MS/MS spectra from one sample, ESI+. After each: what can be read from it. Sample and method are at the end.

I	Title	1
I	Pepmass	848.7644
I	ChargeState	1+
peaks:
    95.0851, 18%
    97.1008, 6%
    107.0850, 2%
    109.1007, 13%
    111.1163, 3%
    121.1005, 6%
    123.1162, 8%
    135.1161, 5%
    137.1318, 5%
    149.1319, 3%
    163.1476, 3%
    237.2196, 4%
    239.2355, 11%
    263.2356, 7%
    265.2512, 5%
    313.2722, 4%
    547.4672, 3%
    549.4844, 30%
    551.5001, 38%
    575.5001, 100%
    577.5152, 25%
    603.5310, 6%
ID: [M+NH4]+ of TG 50:2, C53H98O6 (rule-based lipid annotation). Sum composition; the individual chains are not resolved. Retention time: 69.9 min.

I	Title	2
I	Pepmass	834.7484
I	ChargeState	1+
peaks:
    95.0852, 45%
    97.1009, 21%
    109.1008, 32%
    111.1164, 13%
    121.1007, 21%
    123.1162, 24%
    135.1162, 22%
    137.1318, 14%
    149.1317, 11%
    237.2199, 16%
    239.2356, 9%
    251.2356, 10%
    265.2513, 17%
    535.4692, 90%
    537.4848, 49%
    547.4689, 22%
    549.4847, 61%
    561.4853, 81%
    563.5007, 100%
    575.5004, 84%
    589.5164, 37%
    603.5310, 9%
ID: Fragment formulas: 575.5004 C37H67O4+, 563.5007 C36H67O4+, 535.4692 C34H63O4+. Lipid: TG 49:2 (C52H96O6, [M+NH4]+). Retention time: 69.2 min.

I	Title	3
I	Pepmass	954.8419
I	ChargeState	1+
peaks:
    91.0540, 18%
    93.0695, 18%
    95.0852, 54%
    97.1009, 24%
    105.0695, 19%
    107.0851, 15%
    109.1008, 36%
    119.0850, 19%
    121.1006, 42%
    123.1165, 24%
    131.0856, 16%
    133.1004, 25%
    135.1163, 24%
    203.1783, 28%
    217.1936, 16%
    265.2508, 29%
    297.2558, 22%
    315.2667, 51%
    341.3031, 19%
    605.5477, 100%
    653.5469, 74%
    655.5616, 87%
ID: Fragment formulas: 655.5616 C43H75O4+, 653.5469 C43H73O4+, 605.5477 C39H73O4+. [M+NH4]+ of TG 58:5, C61H108O6 (rule-based lipid annotation). Retention time: 71.2 min.

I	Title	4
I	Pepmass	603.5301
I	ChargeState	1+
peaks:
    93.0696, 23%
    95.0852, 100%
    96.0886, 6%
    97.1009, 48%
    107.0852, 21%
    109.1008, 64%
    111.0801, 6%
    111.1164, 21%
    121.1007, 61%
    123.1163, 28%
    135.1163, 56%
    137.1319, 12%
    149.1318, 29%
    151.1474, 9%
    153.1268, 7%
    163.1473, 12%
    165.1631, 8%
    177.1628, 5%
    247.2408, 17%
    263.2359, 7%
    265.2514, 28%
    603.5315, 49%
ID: Fragment formulas: 121.1007 C9H13+, 109.1008 C8H13+, 95.0852 C7H11+. Likely formula C39H72O5 ([M+H-H2O]+, ion C39H71O4+). Likely class: Glycerolipids. Retention time: 70.8 min.

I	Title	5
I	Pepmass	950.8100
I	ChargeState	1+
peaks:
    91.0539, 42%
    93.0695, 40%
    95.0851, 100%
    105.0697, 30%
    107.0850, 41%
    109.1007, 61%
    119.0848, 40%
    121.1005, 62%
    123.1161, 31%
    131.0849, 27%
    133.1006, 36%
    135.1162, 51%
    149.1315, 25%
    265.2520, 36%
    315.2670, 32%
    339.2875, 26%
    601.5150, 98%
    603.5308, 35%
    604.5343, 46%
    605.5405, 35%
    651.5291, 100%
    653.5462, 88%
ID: Main product ions: 653.5462 C43H73O4+, 651.5291 C43H71O4+, 601.5150 C39H69O4+, 95.0851 C7H11+. triacylglycerol; TG 58:7; C61H104O6; [M+NH4]+. Retention time: 69.6 min.

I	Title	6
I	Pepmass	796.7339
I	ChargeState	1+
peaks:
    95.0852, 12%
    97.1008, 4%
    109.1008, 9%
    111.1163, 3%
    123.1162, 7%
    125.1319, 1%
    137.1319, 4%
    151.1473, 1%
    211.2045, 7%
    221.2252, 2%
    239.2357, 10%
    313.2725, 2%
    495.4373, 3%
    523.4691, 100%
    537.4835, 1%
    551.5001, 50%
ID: Level 3: TG 46:0 | C49H94O6 | [M+NH4]+. Retention time: 69.6 min.

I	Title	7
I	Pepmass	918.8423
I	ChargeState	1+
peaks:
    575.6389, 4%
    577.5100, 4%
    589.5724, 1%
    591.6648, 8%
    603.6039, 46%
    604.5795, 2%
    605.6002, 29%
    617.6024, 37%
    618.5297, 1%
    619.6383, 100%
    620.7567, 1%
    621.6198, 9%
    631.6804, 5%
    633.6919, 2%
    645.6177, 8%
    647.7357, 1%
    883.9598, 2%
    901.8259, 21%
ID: Main product ions: 619.6383 C42H83O2+, 603.6039 C41H79O2+. Ion formula probably C58H112NO6+. Retention time: 71.9 min.

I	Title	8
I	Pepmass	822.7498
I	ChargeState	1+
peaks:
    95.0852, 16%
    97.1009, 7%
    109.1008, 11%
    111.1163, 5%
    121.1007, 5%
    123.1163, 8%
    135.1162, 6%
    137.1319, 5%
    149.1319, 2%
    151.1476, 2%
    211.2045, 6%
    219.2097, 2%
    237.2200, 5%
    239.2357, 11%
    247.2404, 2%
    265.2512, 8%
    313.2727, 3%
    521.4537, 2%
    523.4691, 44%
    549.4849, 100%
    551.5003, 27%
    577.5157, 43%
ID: Peaks explained: 549.4849 C35H65O4+, 523.4691 C33H63O4+. [M+NH4]+ of TG 48:1, C51H96O6 (rule-based lipid annotation). Retention time: 69.8 min.

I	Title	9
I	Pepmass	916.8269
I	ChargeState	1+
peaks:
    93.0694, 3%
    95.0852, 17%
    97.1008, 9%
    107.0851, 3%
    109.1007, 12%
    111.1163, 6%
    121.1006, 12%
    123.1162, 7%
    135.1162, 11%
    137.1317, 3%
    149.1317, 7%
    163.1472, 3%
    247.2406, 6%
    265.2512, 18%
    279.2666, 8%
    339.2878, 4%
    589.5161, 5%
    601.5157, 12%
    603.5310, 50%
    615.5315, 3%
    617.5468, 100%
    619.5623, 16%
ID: Fragment formulas: 617.5468 C40H73O4+, 603.5310 C39H71O4+, 265.2512 C18H33O+. [M+NH4]+ of TG 55:3, C58H106O6 (rule-based lipid annotation). Retention time: 71.1 min.

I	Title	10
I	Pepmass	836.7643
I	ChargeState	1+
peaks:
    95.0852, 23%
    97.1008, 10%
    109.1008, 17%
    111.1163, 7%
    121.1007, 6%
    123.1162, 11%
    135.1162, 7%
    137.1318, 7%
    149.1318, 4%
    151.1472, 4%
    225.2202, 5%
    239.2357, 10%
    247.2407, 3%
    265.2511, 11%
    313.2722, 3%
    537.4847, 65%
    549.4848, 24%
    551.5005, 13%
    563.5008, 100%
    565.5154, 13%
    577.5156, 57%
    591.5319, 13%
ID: Fragment formulas: 577.5156 C37H69O4+, 563.5008 C36H67O4+, 549.4848 C35H65O4+, 537.4847 C34H65O4+. triacylglycerol; TG 49:1; C52H98O6; [M+NH4]+. Sum composition; the individual chains are not resolved. Retention time: 70.1 min.

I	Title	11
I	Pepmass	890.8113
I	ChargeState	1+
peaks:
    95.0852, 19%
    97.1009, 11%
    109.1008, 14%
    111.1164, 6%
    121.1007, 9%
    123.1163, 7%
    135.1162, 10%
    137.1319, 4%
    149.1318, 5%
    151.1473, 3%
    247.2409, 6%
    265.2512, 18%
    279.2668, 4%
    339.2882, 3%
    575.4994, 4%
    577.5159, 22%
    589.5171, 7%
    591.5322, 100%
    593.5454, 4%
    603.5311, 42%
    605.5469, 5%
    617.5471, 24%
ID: triacylglycerol; TG 53:2; C56H104O6; [M+NH4]+. Retention time: 71.0 min.

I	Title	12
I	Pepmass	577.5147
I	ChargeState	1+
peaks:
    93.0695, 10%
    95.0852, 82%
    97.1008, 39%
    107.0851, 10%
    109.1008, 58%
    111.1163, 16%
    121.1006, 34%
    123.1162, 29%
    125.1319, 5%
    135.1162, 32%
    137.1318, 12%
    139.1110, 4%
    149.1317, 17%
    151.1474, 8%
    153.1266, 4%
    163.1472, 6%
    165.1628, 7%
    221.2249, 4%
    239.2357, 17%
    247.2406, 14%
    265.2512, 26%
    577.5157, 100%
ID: Main product ions: 135.1162 C10H15+, 123.1162 C9H15+, 121.1006 C9H13+, 109.1008 C8H13+, 97.1008 C7H13+, 95.0852 C7H11+. Composition C37H69O4+; not identified further. Retention time: 70.7 min.

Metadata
Species: Mus musculus
Instrument: LTQ Orbitrap Velos
Material: lung
Method: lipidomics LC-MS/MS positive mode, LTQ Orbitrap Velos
Time: 2 days
Data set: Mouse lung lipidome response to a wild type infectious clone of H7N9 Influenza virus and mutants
